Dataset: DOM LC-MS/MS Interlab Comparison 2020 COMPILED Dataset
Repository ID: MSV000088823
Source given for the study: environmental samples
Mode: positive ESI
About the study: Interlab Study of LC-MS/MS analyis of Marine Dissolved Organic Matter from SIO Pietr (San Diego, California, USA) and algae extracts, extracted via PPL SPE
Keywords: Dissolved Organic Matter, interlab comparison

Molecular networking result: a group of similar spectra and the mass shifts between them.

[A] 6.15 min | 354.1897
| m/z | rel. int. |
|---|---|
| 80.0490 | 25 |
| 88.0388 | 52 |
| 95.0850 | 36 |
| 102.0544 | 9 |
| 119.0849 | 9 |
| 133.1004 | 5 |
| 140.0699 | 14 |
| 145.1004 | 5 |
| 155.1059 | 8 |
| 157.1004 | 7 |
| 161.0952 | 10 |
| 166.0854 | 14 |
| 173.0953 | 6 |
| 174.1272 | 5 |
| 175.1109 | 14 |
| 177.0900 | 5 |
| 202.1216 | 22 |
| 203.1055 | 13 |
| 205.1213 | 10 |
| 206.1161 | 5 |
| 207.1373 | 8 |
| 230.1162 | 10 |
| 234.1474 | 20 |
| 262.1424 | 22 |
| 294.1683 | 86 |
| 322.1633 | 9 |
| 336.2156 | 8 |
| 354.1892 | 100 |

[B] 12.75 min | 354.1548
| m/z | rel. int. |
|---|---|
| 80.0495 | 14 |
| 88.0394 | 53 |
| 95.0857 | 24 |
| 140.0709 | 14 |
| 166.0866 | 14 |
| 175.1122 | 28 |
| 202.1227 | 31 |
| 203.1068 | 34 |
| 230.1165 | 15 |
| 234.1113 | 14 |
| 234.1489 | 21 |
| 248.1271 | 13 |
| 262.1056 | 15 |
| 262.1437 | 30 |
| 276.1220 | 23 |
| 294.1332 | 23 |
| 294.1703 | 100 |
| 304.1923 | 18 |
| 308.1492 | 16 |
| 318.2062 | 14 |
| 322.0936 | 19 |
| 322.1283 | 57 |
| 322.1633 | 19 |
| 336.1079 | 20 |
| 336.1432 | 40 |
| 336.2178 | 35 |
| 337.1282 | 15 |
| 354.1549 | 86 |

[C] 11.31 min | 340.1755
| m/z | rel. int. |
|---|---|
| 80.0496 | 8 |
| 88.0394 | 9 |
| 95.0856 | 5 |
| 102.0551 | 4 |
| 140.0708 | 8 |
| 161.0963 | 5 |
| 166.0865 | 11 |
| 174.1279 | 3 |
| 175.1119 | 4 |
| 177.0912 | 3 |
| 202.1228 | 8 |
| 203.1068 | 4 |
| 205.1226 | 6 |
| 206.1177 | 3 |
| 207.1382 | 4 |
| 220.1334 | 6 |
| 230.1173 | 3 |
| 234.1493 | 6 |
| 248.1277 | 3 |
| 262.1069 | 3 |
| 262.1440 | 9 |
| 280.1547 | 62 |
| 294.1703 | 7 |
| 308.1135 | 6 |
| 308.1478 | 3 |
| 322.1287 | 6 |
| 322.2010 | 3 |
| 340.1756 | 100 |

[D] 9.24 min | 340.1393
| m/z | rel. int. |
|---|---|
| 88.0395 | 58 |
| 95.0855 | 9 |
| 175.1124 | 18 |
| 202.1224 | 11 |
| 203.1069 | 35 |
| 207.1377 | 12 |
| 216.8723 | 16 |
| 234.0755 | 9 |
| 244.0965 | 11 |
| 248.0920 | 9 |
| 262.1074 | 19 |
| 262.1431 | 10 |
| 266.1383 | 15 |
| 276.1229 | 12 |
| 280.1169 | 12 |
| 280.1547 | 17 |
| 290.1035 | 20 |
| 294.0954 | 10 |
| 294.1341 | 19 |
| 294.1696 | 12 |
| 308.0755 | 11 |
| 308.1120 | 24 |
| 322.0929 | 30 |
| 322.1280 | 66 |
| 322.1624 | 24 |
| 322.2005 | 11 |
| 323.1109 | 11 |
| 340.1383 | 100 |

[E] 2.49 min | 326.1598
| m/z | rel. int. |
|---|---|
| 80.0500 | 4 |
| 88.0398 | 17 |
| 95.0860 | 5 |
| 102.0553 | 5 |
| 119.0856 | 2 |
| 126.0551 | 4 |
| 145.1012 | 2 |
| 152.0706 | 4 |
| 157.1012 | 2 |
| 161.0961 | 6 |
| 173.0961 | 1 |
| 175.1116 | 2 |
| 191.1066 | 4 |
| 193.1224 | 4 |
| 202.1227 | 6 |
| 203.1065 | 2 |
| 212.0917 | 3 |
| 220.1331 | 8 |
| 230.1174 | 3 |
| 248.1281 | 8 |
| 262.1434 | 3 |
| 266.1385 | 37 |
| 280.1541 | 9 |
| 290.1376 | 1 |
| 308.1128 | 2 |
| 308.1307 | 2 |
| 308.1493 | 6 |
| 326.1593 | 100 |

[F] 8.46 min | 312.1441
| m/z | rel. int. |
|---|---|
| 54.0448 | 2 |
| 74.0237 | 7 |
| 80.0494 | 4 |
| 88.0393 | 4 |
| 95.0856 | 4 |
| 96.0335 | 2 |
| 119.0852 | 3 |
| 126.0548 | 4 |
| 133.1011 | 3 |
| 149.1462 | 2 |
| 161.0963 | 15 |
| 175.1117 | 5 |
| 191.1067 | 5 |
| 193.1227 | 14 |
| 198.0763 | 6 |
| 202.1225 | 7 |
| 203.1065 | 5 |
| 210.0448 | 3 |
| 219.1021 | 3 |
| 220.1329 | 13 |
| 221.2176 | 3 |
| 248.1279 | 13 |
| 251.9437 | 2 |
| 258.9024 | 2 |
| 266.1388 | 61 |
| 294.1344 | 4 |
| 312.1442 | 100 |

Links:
F to E: +14.0157, +CH2
E to C: +14.0157, +CH2
C to A: +14.0143, +CH2
C to B: +13.9793, +O -H2
D to B: +14.0155, +CH2

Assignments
F: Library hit: 3-Pyrrolidineacetic acid, 2-carboxy-4-[(1Z,3E,5R)-5-carboxy-1-methyl-1,3-hexadien-1-yl]-, (2S,3S,4S)-; C15H21NO6; [M+H]+; CC(=CC=CC(C)C(=O)O)C1CNC(C(=O)O)C1CC(=O)O. (Organic acids and derivatives > Carboxylic acids and derivatives)
E: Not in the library, but it fragments like 3-Pyrrolidineacetic acid, 2-carboxy-4-[(1Z,3E,5R)-5-carboxy-1-methyl-1,3-hexadien-1-yl]-, (2S,3S,4S)- (CC(=CC=CC(C)C(=O)O)C1CNC(C(=O)O)C1CC(=O)O) offset by +14.0157 = +CH2. (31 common, 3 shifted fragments) Ion C16H24NO6+, neutral C16H23NO6. Likely change: one more CH2 (methylated form or homolog). The formula is firmer than the structure.
C: Ion C17H26NO6+, likely [M+H]+ of C17H25NO6; structure open. Likely class: Carboxylic acids and derivatives.
A: Ion C18H28NO6+, likely [M+H]+ of C18H27NO6; structure open.
B: Ion C17H24NO7+, likely [M+H]+ of C17H23NO7; structure open.
D: Composition C16H22NO7+; not identified further.
